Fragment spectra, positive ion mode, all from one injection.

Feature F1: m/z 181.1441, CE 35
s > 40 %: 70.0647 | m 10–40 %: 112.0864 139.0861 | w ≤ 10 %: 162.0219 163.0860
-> C9H17N4+; most likely C9H16N4 as [M+H]+. No structure assigned. Estimated probability 0.92. RT = 4.6 min.
Peak assignments: 112.0864 C5H10N3+; 70.0647 C4H8N+

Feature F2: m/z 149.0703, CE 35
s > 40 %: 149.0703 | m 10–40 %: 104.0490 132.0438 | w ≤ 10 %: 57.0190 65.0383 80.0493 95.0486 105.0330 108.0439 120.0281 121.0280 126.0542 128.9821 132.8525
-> Composition C8H9N2O+; not identified further. Estimated probability 1.00. RT = 4.7 min.
Peak assignments: 149.0703 C8H9N2O+ precursor; 132.0438 C8H6NO+; 108.0439 C6H6NO+; 105.0330 C7H5O+; 104.0490 C7H6N+; 95.0486 C6H7O+; 80.0493 C5H6N+; 65.0383 C5H5+

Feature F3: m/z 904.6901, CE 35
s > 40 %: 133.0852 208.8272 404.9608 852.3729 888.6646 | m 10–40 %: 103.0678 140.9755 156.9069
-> No annotation. RT = 4.6 min

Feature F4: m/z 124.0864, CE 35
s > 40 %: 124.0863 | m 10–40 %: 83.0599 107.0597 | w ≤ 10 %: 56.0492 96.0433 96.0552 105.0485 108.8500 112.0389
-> Composition C6H10N3+; not identified further. Estimated probability 1.00. RT = 4.6 min.
Peak assignments: 124.0863 C6H10N3+ precursor; 107.0597 C6H7N2+; 96.0552 C4H6N3+; 83.0599 C4H7N2+; 56.0492 C3H6N+

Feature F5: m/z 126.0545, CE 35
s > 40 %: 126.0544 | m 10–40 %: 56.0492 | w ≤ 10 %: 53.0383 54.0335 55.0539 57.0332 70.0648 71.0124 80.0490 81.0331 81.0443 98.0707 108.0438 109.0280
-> Composition C6H8NO2+; not identified further. Estimated probability 1.00. RT = 4.5 min.
Peak assignments: 126.0544 C6H8NO2+ precursor; 109.0280 C6H5O2+; 108.0438 C6H6NO+; 81.0331 C5H5O+; 80.0490 C5H6N+; 71.0124 C3H3O2+; 70.0648 C4H8N+; 57.0332 C3H5O+; 56.0492 C3H6N+; 55.0539 C4H7+; 54.0335 C3H4N+; 53.0383 C4H5+

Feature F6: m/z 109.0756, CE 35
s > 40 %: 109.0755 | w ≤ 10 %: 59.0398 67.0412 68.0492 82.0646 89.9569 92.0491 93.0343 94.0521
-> Composition C6H9N2+; not identified further. Likely class: Pyridines and derivatives. Estimated probability 1.00. RT = 4.6 min.
Peak assignments: 109.0755 C6H9N2+ precursor; 94.0521 C5H6N2+•; 92.0491 C6H6N+; 82.0646 C5H8N+; 68.0492 C4H6N+

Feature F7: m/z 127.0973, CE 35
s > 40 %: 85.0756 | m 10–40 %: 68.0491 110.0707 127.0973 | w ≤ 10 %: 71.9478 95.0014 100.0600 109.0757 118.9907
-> C5H11N4+; most likely C5H10N4 as [M+H]+. No structure assigned. Likely class: Organonitrogen compounds. Estimated probability 0.87. RT = 4.6 min.
Peak assignments: 127.0973 C5H11N4+ precursor; 110.0707 C5H8N3+; 85.0756 C4H9N2+; 68.0491 C4H6N+
Candidates for C5H10N4 [M+H]+, with the chance of each: 2-(3-cyanopropyl)guanidine, N#CCCCN=C(N)N 49%; 5,6-dihydro-1H-pyridazine-2-carboximidamide, N=C(N)N1C=CCCN1 4%; something else 47%

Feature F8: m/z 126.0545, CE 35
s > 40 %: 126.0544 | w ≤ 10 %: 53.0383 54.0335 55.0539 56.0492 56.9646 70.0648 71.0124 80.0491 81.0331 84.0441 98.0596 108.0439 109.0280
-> Composition C6H8NO2+; not identified further. Estimated probability 1.00. RT = 4.5 min.
Peak assignments: 126.0544 C6H8NO2+ precursor; 109.0280 C6H5O2+; 108.0439 C6H6NO+; 98.0596 C5H8NO+; 84.0441 C4H6NO+; 81.0331 C5H5O+; 80.0491 C5H6N+; 71.0124 C3H3O2+; 70.0648 C4H8N+; 56.0492 C3H6N+; 55.0539 C4H7+; 54.0335 C3H4N+; 53.0383 C4H5+

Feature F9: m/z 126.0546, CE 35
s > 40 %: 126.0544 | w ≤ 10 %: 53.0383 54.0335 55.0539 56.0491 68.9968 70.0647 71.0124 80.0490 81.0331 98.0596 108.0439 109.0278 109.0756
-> C6H8NO2+; most likely C6H7NO2 as [M+H]+. No structure assigned. Estimated probability 0.99. RT = 4.7 min.
Peak assignments: 126.0544 C6H8NO2+ precursor; 109.0278 C6H5O2+; 108.0439 C6H6NO+; 98.0596 C5H8NO+; 81.0331 C5H5O+; 80.0490 C5H6N+; 71.0124 C3H3O2+; 70.0647 C4H8N+; 68.9968 C3HO2+; 56.0491 C3H6N+; 55.0539 C4H7+; 54.0335 C3H4N+; 53.0383 C4H5+
Candidates for C6H7NO2 [M+H]+, with the chance of each: 2-methyl-4H-1,4-oxazepin-5-one, CC1=CNC(=O)C=CO1 6%; Cc1occc(=O)c1N (in silico) 4%; Cc1c(N)occc1=O (in silico) 3%; something else 87%

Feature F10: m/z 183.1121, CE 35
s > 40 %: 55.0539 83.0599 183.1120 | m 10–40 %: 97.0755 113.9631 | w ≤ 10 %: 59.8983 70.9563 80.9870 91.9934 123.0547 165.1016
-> C9H15N2O2+; most likely C9H14N2O2 as [M+H]+. No structure assigned. Estimated probability 0.70. RT = 4.6 min.
Peak assignments: 183.1120 C9H15N2O2+ precursor; 165.1016 C9H13N2O+; 123.0547 C6H7N2O+; 97.0755 C5H9N2+; 83.0599 C4H7N2+; 55.0539 C4H7+

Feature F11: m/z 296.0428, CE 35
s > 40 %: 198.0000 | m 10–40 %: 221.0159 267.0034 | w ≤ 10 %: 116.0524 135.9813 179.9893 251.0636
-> No annotation. RT = 4.4 min

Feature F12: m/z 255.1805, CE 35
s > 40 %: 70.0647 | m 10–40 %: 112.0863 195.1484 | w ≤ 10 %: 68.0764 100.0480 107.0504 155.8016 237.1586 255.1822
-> Composition C12H23N4O2+; not identified further. Estimated probability 0.96. RT = 4.6 min.
Peak assignments: 255.1822 C12H23N4O2+ precursor; 195.1484 C11H19N2O+; 112.0863 C5H10N3+; 70.0647 C4H8N+

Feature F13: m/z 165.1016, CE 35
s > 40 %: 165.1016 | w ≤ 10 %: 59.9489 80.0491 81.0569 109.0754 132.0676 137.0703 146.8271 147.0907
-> Composition C9H13N2O+; not identified further. Estimated probability 0.99. RT = 4.7 min.
Peak assignments: 165.1016 C9H13N2O+ precursor; 147.0907 C9H11N2+; 137.0703 C7H9N2O+; 132.0676 C8H8N2+•; 109.0754 C6H9N2+; 80.0491 C5H6N+

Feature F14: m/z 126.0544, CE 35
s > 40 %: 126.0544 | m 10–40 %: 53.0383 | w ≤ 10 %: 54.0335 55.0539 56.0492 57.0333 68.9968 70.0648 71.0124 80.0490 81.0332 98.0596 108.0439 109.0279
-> Composition C6H8NO2+; not identified further. Estimated probability 1.00. RT = 4.6 min.
Peak assignments: 126.0544 C6H8NO2+ precursor; 109.0279 C6H5O2+; 108.0439 C6H6NO+; 98.0596 C5H8NO+; 81.0332 C5H5O+; 80.0490 C5H6N+; 71.0124 C3H3O2+; 70.0648 C4H8N+; 68.9968 C3HO2+; 57.0333 C3H5O+; 56.0492 C3H6N+; 55.0539 C4H7+; 54.0335 C3H4N+; 53.0383 C4H5+

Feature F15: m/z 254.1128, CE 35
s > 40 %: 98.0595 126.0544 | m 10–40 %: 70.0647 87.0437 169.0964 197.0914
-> Composition C11H16N3O4+; not identified further. Likely class: Carboxylic acids and derivatives. Estimated probability 0.99. RT = 4.5 min.
Peak assignments: 197.0914 C9H13N2O3+; 169.0964 C8H13N2O2+; 126.0544 C6H8NO2+; 98.0595 C5H8NO+; 87.0437 C4H7O2+; 70.0647 C4H8N+

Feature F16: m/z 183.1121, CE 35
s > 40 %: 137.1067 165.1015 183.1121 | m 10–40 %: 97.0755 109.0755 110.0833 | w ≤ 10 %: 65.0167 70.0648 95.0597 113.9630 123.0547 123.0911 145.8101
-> Composition C9H15N2O2+; not identified further. Estimated probability 1.00. RT = 4.7 min.
Peak assignments: 183.1121 C9H15N2O2+ precursor; 165.1015 C9H13N2O+; 137.1067 C8H13N2+; 123.0911 C7H11N2+; 123.0547 C6H7N2O+; 109.0755 C6H9N2+; 97.0755 C5H9N2+; 95.0597 C5H7N2+; 70.0648 C4H8N+

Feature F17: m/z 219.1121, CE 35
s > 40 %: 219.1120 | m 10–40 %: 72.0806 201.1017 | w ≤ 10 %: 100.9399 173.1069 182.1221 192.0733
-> Composition C12H15N2O2+; not identified further. Estimated probability 0.94. RT = 4.6 min.
Peak assignments: 219.1120 C12H15N2O2+ precursor; 201.1017 C12H13N2O+; 173.1069 C11H13N2+; 72.0806 C4H10N+
Candidates for C12H14N2O2 [M+H]+, with the chance of each: 4-(hydroxymethyl)-1,5-dimethyl-2-phenylpyrazol-3-one, Cc1c(CO)c(=O)n(-c2ccccc2)n1C 8%; Cc1cc(=O)n(-c2ccc(C)c(CO)c2)[nH]1 (in silico) 5%; Cc1cc(=O)n(-c2ccc(CO)c(C)c2)[nH]1 (in silico) 4%; something else 83%

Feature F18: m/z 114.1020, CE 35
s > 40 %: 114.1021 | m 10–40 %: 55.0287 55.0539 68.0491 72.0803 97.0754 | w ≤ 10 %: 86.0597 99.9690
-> C5H12N3+; most likely C5H11N3 as [M+H]+. No structure assigned. Estimated probability 0.94. RT = 4.6 min.
Peak assignments: 114.1021 C5H12N3+ precursor; 97.0754 C5H9N2+; 72.0803 C4H10N+; 68.0491 C4H6N+; 55.0539 C4H7+; 55.0287 C2H3N2+
Candidates for C5H11N3 [M+H]+, with the chance of each: 2-but-3-enylguanidine, C=CCCN=C(N)N 5%; pyrrolidine-1-carboximidamide, N=C(N)N1CCCC1 5%; 4,5,6,7-tetrahydro-1H-1,3-diazepin-2-amine, NC1=NCCCCN1 3%; something else 87%

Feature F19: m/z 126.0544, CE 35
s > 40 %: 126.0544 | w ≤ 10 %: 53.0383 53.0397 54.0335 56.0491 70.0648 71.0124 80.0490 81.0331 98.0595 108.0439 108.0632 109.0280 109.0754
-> C6H8NO2+; most likely C6H7NO2 as [M+H]+. No structure assigned. Estimated probability 0.98. RT = 4.7 min.
Peak assignments: 126.0544 C6H8NO2+ precursor; 109.0280 C6H5O2+; 108.0439 C6H6NO+; 98.0595 C5H8NO+; 81.0331 C5H5O+; 80.0490 C5H6N+; 71.0124 C3H3O2+; 70.0648 C4H8N+; 56.0491 C3H6N+; 54.0335 C3H4N+; 53.0383 C4H5+
Candidates for C6H7NO2 [M+H]+, with the chance of each: 2-methyl-4H-1,4-oxazepin-5-one, CC1=CNC(=O)C=CO1 6%; Cc1occc(=O)c1N (in silico) 4%; Cc1c(N)occc1=O (in silico) 3%; something else 87%

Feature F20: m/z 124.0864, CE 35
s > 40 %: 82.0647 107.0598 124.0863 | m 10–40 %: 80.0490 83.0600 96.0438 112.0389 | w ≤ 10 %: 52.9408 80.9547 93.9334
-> Composition C6H10N3+; not identified further. Estimated probability 1.00. RT = 4.7 min.
Peak assignments: 124.0863 C6H10N3+ precursor; 107.0598 C6H7N2+; 83.0600 C4H7N2+; 82.0647 C5H8N+; 80.0490 C5H6N+

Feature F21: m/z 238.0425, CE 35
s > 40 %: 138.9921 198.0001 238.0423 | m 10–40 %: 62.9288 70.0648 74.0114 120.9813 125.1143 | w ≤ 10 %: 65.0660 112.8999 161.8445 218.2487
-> Unknown. RT = 4.5 min

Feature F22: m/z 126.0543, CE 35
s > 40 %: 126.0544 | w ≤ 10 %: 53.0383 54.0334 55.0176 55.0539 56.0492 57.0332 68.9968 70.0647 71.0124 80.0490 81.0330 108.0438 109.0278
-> C6H8NO2+; most likely C6H7NO2 as [M+H]+. No structure assigned. Estimated probability 0.99. RT = 4.6 min.
Peak assignments: 126.0544 C6H8NO2+ precursor; 109.0278 C6H5O2+; 108.0438 C6H6NO+; 81.0330 C5H5O+; 80.0490 C5H6N+; 71.0124 C3H3O2+; 70.0647 C4H8N+; 68.9968 C3HO2+; 57.0332 C3H5O+; 56.0492 C3H6N+; 55.0539 C4H7+; 55.0176 C3H3O+; 54.0334 C3H4N+; 53.0383 C4H5+
Candidates for C6H7NO2 [M+H]+, with the chance of each: 2-methyl-4H-1,4-oxazepin-5-one, CC1=CNC(=O)C=CO1 6%; Cc1occc(=O)c1N (in silico) 4%; Cc1c(N)occc1=O (in silico) 3%; something else 87%

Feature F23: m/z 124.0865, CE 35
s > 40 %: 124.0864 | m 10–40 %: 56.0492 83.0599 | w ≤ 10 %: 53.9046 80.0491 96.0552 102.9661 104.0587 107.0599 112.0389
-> Composition C6H10N3+; not identified further. Estimated probability 0.99. RT = 4.5 min.
Peak assignments: 124.0864 C6H10N3+ precursor; 107.0599 C6H7N2+; 96.0552 C4H6N3+; 83.0599 C4H7N2+; 80.0491 C5H6N+; 56.0492 C3H6N+

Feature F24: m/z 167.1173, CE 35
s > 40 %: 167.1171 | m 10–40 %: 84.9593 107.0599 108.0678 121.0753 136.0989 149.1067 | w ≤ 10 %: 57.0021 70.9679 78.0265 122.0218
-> C9H15N2O+; most likely C9H14N2O as [M+H]+. No structure assigned. Estimated probability 0.86. RT = 4.6 min.
Peak assignments: 167.1171 C9H15N2O+ precursor; 149.1067 C9H13N2+; 136.0989 C8H12N2+•; 121.0753 C7H9N2+; 108.0678 C6H8N2+•; 107.0599 C6H7N2+
Candidates for C9H14N2O [M+H]+, with the chance of each: 2-(5,6,7,8-tetrahydroimidazo[1,2-a]pyridin-2-yl)ethanol, OCCc1cn2c(n1)CCCC2 14%; something else 86%

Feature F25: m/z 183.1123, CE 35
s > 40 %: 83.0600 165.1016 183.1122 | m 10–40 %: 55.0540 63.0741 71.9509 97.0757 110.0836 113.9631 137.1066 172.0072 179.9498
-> Composition C9H15N2O2+; not identified further. Estimated probability 0.95. RT = 4.7 min.
Peak assignments: 183.1122 C9H15N2O2+ precursor; 165.1016 C9H13N2O+; 137.1066 C8H13N2+; 97.0757 C5H9N2+; 83.0600 C4H7N2+; 55.0540 C4H7+

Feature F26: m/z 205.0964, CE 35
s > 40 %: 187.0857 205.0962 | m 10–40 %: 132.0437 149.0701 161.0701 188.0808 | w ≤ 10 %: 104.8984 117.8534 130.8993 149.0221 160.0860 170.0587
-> Composition C11H13N2O2+; not identified further. Estimated probability 1.00. RT = 4.7 min.
Peak assignments: 205.0962 C11H13N2O2+ precursor; 187.0857 C11H11N2O+; 170.0587 C11H8NO+; 161.0701 C9H9N2O+; 149.0701 C8H9N2O+; 132.0437 C8H6NO+

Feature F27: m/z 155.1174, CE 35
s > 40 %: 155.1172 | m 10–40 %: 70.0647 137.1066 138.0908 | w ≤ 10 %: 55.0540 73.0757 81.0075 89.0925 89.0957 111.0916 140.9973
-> Composition C8H15N2O+; not identified further. Estimated probability 0.96. RT = 4.5 min.
Peak assignments: 155.1172 C8H15N2O+ precursor; 138.0908 C8H12NO+; 137.1066 C8H13N2+; 111.0916 C6H11N2+; 89.0957 C5H13O+; 73.0757 C3H9N2+; 70.0647 C4H8N+; 55.0540 C4H7+

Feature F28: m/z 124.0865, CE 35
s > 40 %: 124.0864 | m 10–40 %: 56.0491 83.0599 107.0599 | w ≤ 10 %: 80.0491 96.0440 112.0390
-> Composition C6H10N3+; not identified further. Estimated probability 1.00. RT = 4.5 min.
Peak assignments: 124.0864 C6H10N3+ precursor; 107.0599 C6H7N2+; 83.0599 C4H7N2+; 80.0491 C5H6N+; 56.0491 C3H6N+

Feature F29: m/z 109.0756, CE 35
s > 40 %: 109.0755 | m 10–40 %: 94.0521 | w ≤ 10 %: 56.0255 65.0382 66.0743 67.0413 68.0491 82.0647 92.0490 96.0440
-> C6H9N2+; most likely C6H8N2 as [M+H]+. No structure assigned. Likely class: Pyridines and derivatives. Estimated probability 0.89. RT = 4.5 min.
Peak assignments: 109.0755 C6H9N2+ precursor; 94.0521 C5H6N2+•; 92.0490 C6H6N+; 82.0647 C5H8N+; 68.0491 C4H6N+; 65.0382 C5H5+
Candidates for C6H8N2 [M+H]+, with the chance of each: 1-methylpyridin-4(1H)-imine, Cn1ccc(=N)cc1 25%; something else 75%

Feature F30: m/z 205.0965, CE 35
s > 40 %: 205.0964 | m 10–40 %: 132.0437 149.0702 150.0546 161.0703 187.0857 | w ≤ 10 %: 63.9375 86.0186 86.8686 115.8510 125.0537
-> Composition C11H13N2O2+; not identified further. Estimated probability 1.00. RT = 4.6 min.
Peak assignments: 205.0964 C11H13N2O2+ precursor; 187.0857 C11H11N2O+; 161.0703 C9H9N2O+; 150.0546 C8H8NO2+; 149.0702 C8H9N2O+; 132.0437 C8H6NO+

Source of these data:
Organism or sample type: Homo sapiens
Mass spectrometer: Obitrap ID-X Tribrid
Sample: material: tibial bone; decomposition stage: Skeletonised; time: 219 days post-mortem; clinical group: deceased body donor; method: HILIC, positive ESI, metabolomics
Study: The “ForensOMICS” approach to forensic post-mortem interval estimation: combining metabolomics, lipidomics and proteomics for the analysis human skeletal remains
